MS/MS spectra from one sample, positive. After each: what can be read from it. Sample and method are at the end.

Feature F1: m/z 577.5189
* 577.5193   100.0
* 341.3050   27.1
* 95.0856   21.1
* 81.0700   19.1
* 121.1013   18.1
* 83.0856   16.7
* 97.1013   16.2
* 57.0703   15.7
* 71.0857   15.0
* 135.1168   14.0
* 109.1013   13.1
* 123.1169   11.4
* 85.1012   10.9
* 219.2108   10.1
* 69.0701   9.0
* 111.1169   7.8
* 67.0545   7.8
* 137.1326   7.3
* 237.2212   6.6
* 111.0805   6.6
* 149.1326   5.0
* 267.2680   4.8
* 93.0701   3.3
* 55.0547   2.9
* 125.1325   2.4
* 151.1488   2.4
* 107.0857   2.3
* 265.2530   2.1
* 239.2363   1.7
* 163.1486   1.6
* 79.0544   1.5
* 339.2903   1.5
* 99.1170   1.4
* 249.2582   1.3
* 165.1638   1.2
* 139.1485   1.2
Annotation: Ion formula C37H69O4+; adduct and structure open.
Peak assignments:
  55.0547: C4H7+
  57.0703: C4H9+
  67.0545: C5H7+
  69.0701: C5H9+
  71.0857: C5H11+
  79.0544: C6H7+
  81.0700: C6H9+
  83.0856: C6H11+
  85.1012: C6H13+
  93.0701: C7H9+
  95.0856: C7H11+
  97.1013: C7H13+
  99.1170: C7H15+
  107.0857: C8H11+
  109.1013: C8H13+
  111.0805: C7H11O+
  111.1169: C8H15+
  121.1013: C9H13+
  123.1169: C9H15+
  125.1325: C9H17+
  135.1168: C10H15+
  137.1326: C10H17+
  139.1485: C10H19+
  149.1326: C11H17+
  151.1488: C11H19+
  163.1486: C12H19+
  165.1638: C12H21+
  219.2108: C16H27+
  237.2212: C16H29O+
  239.2363: C16H31O+
  249.2582: C18H33+
  265.2530: C18H33O+
  267.2680: C18H35O+
  339.2903: C21H39O3+
  341.3050: C21H41O3+
  577.5193: C37H69O4+ precursor

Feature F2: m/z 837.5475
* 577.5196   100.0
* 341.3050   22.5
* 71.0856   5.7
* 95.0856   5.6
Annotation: C43H82O13P+; most likely C43H81O13P as [M+H]+. No structure assigned. Class: Glycerophospholipids.
Peak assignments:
  71.0856: C5H11+
  95.0856: C7H11+
  341.3050: C21H41O3+
  577.5196: C37H69O4+

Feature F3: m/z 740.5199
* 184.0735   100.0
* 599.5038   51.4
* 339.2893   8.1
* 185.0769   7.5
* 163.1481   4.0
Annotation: Ion formula C41H75NO8P+; adduct and structure open. Class: Glycerophospholipids.
Peak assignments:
  163.1481: C12H19+
  184.0735: C5H15NO4P+
  339.2893: C21H39O3+
  599.5038: C39H67O4+

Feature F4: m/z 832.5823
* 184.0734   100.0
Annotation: Level 3: PC 40:7 | C48H82NO8P | [M+H]+.
Peak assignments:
  184.0734: C5H15NO4P+

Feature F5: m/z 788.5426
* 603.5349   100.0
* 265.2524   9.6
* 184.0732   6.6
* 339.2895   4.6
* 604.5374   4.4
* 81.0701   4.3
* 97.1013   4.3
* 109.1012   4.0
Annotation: [M+H]+ of PS 36:2, C42H78NO10P (rule-based lipid annotation).
Peak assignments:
  81.0701: C6H9+
  97.1013: C7H13+
  109.1012: C8H13+
  265.2524: C18H33O+
  339.2895: C21H39O3+
  603.5349: C39H71O4+

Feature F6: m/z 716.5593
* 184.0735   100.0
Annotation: C40H79NO7P+; most likely C40H78NO7P as [M+H]+. No structure assigned.
Peak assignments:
  184.0735: C5H15NO4P+

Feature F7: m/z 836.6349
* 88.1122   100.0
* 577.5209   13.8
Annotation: Unassigned.

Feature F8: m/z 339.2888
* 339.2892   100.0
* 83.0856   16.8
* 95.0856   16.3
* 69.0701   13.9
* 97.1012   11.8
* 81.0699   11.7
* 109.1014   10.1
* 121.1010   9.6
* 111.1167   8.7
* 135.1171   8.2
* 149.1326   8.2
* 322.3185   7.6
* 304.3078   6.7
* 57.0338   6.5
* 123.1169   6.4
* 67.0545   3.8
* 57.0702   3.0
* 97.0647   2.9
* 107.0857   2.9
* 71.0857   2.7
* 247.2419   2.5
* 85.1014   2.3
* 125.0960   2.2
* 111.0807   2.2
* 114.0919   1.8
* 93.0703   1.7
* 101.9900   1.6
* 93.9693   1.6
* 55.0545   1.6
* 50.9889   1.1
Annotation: Lipid MG 18:1 (C21H40O4, [M+H-H2O]+); chains and positions are not fixed.
Peak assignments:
  55.0545: C4H7+
  57.0338: C3H5O+
  57.0702: C4H9+
  67.0545: C5H7+
  69.0701: C5H9+
  71.0857: C5H11+
  81.0699: C6H9+
  83.0856: C6H11+
  85.1014: C6H13+
  93.0703: C7H9+
  95.0856: C7H11+
  97.0647: C6H9O+
  97.1012: C7H13+
  107.0857: C8H11+
  109.1014: C8H13+
  111.0807: C7H11O+
  111.1167: C8H15+
  121.1010: C9H13+
  123.1169: C9H15+
  125.0960: C8H13O+
  135.1171: C10H15+
  149.1326: C11H17+
  247.2419: C18H31+ (C3H8O3 lost)
  339.2892: C21H39O3+ precursor

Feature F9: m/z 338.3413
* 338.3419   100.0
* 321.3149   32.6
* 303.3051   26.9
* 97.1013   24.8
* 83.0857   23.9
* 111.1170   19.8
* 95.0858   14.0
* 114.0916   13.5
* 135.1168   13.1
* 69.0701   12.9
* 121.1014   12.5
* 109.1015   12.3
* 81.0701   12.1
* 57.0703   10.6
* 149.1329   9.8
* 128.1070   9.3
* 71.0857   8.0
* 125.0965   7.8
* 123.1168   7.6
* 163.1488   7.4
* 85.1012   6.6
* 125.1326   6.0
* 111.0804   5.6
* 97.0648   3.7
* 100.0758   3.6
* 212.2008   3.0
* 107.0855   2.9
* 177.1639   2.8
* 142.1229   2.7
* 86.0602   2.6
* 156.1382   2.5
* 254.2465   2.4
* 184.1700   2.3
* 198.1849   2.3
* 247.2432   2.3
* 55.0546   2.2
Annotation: C22H43NO, seen as [M+H]+: FA 22:1 amide.
Peak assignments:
  55.0546: C4H7+
  57.0703: C4H9+
  69.0701: C5H9+
  71.0857: C5H11+
  81.0701: C6H9+
  83.0857: C6H11+
  85.1012: C6H13+
  86.0602: C4H8NO+
  95.0858: C7H11+
  97.0648: C6H9O+
  97.1013: C7H13+
  100.0758: C5H10NO+
  107.0855: C8H11+
  109.1015: C8H13+
  111.0804: C7H11O+
  111.1170: C8H15+
  114.0916: C6H12NO+
  121.1014: C9H13+
  123.1168: C9H15+
  125.0965: C8H13O+
  125.1326: C9H17+
  128.1070: C7H14NO+
  135.1168: C10H15+
  142.1229: C8H16NO+
  149.1329: C11H17+
  156.1382: C9H18NO+
  163.1488: C12H19+
  177.1639: C13H21+
  184.1700: C11H22NO+
  198.1849: C12H24NO+
  212.2008: C13H26NO+
  303.3051: C22H39+ (H2O + NH3 lost)
  321.3149: C22H41O+ (NH3 lost)
  338.3419: C22H44NO+ precursor

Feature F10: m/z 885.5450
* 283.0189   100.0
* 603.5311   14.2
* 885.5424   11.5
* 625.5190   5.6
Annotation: C45H83NaO13P+; most likely C45H83O13P as [M+Na]+. No structure assigned. Class: Glycerophospholipids.
Peak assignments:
  283.0189: C6H13NaO9P+
  603.5311: C37H72NaO4+
  885.5424: C45H83NaO13P+ precursor

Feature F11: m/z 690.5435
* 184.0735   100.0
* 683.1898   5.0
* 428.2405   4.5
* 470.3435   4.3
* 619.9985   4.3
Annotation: Lipid: PC O-30:1 (C38H76NO7P, [M+H]+). Sum composition; the individual chains are not resolved.
Peak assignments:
  184.0735: C5H15NO4P+

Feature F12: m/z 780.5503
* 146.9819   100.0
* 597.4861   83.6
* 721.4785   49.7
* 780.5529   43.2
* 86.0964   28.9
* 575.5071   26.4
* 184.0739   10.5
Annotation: C42H80NNaO8P+; most likely C42H80NO8P as [M+Na]+. No structure assigned.
Peak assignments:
  86.0964: C5H12N+
  146.9819: C2H5NaO4P+
  575.5071: C40H65NO+•
  721.4785: C39H71NaO8P+ (C3H9N lost)
  780.5529: C42H80NNaO8P+ precursor

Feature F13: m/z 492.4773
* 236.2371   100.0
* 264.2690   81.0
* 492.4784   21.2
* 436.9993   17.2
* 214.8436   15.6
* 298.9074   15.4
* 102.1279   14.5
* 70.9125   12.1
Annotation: Cer 32:1;O2, C32H63NO3, [M+H-H2O]+; ceramide by its class-specific fragments.
Peak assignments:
  102.1279: C6H16N+
  236.2371: C16H30N+
  264.2690: C18H34N+
  492.4784: C32H62NO2+ precursor

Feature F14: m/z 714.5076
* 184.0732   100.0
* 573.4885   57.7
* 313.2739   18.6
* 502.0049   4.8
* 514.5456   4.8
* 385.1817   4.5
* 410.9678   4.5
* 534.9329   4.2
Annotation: Ion formula C39H73NO8P+; adduct and structure open. Class: Glycerophospholipids.
Peak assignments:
  184.0732: C5H15NO4P+
  313.2739: C19H37O3+
  573.4885: C37H65O4+

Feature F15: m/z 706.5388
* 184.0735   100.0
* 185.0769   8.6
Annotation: C38H77NO8P+; most likely C38H76NO8P as [M+H]+. No structure assigned.
Peak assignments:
  184.0735: C5H15NO4P+

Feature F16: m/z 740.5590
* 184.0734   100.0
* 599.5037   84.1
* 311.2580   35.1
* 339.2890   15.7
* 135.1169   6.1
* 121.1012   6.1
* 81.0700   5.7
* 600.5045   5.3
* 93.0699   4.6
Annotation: Lipid: PC O-34:4 (C42H78NO7P, [M+H]+).
Peak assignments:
  81.0700: C6H9+
  93.0699: C7H9+
  121.1012: C9H13+
  135.1169: C10H15+
  184.0734: C5H15NO4P+
  311.2580: C19H35O3+
  339.2890: C21H39O3+
  599.5037: C39H67O4+

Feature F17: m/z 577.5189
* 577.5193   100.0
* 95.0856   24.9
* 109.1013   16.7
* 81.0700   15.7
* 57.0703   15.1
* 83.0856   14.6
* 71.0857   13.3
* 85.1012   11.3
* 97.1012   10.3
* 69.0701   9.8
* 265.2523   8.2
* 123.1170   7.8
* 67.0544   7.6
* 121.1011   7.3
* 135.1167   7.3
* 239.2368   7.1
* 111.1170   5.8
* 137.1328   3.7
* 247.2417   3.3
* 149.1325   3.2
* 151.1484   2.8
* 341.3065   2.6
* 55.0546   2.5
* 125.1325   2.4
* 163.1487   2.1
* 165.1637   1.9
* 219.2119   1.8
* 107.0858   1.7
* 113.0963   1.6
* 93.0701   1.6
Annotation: Ion formula C37H69O4+; adduct and structure open.
Peak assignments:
  55.0546: C4H7+
  57.0703: C4H9+
  67.0544: C5H7+
  69.0701: C5H9+
  71.0857: C5H11+
  81.0700: C6H9+
  83.0856: C6H11+
  85.1012: C6H13+
  93.0701: C7H9+
  95.0856: C7H11+
  97.1012: C7H13+
  107.0858: C8H11+
  109.1013: C8H13+
  111.1170: C8H15+
  113.0963: C7H13O+
  121.1011: C9H13+
  123.1170: C9H15+
  125.1325: C9H17+
  135.1167: C10H15+
  137.1328: C10H17+
  149.1325: C11H17+
  151.1484: C11H19+
  163.1487: C12H19+
  165.1637: C12H21+
  239.2368: C16H31O+
  247.2417: C18H31+
  265.2523: C18H33O+
  341.3065: C21H41O3+
  577.5193: C37H69O4+ precursor

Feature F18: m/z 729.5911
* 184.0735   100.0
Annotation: Lipid SM 36:2;O2 (C41H81N2O6P, [M+H]+); chains and positions are not fixed.
Peak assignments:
  184.0735: C5H15NO4P+

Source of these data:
Species: Homo sapiens
MS platform: Thermo Q Exactive Orbitrap
Study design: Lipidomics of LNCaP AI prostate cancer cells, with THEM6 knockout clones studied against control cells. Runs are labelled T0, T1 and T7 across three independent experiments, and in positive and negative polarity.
Run details: extract: butanol-methanol (1:1); material: LNCaP AI cells; strain: LNCaP AI; method: positive polarity, reversed-phase C18; chromatography: Reversed phase; Acquity CSH C18 (100 x 2.1mm, 1.7um)
Title: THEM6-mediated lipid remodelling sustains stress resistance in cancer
